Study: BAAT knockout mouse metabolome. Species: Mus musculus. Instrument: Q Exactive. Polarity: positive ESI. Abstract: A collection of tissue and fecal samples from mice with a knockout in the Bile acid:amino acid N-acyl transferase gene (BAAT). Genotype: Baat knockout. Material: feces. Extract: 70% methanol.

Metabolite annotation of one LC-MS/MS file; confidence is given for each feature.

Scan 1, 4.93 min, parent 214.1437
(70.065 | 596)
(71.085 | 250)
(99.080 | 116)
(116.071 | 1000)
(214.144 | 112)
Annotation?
Ion C11H20NO3+, likely [M+H]+ of C11H19NO3; structure open. Likely class: Carboxylic acids and derivatives. Estimated probability 0.98.
Chance of each structure for C11H19NO3 [M+H]+: 1-(4-methylpentanoyl)pyrrolidine-2-carboxylic acid, CC(C)CCC(=O)N1CCCC1C(=O)O (in silico), p=0.11; 1-hexanoylpyrrolidine-2-carboxylic acid, CCCCCC(=O)N1CCCC1C(=O)O, p=0.08; not listed, p=0.81
Annotated peaks: 214.144 C11H20NO3+ precursor; 116.071 C5H10NO2+ loss of C6H10O; 99.080 C6H11O+; 71.085 C5H11+; 70.065 C4H8N+

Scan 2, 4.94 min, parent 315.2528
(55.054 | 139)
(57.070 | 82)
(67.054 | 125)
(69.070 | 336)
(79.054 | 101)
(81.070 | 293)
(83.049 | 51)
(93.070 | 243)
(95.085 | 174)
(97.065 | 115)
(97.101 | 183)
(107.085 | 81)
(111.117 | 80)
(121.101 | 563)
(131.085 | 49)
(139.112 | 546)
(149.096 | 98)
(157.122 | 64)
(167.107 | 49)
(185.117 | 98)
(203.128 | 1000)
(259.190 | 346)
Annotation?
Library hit: Dibutyl sebacate; C18H34O4; [M+H]+; CCCCOC(=O)CCCCCCCCC(=O)OCCCC. Isomers are not excluded.
Annotated peaks: 259.190 C14H27O4+ (*OC(=O)CCCCCCCCC(=O)OCCCC); 203.128 C10H19O4+; 185.117 C10H17O3+; 167.107 C10H15O2+; 157.122 C9H17O2+ (*CCCCC(=O)OCCCC); 149.096 C10H13O+; 139.112 C9H15O+; 131.085 C10H11+; 111.117 C8H15+; 107.085 C8H11+; 97.101 C7H13+; 97.065 C6H9O+; 95.085 C7H11+; 93.070 C7H9+; 83.049 C5H7O+; 81.070 C6H9+; 79.054 C6H7+; 69.070 C5H9+; 67.054 C5H7+; 57.070 C4H9+ (*CCCC); 55.054 C4H7+

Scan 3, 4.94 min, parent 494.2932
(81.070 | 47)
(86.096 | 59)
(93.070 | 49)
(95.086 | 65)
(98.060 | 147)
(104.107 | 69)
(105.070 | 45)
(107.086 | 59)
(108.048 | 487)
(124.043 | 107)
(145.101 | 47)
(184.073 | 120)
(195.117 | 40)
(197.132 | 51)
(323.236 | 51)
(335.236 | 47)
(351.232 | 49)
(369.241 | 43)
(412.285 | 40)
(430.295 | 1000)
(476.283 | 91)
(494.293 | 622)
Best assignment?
Ion formula probably C27H44NO5S+. Likely class: Steroids and steroid derivatives. Estimated probability 0.83.
Annotated peaks: 494.293 C27H44NO5S+ precursor; 476.283 C27H42NO4S+ loss of H2O; 430.295 C26H40NO4+ loss of CH4OS; 351.232 C24H31O2+; 335.236 C24H31O+; 323.236 C23H31O+; 197.132 C15H17+; 184.073 C9H12O4+•; 145.101 C11H13+; 124.043 C3H10NO2S+; 108.048 C3H10NOS+; 107.086 C8H11+; 105.070 C8H9+; 104.107 C5H14NO+; 98.060 C5H8NO+; 95.086 C7H11+; 93.070 C7H9+; 86.096 C5H12N+; 81.070 C6H9+
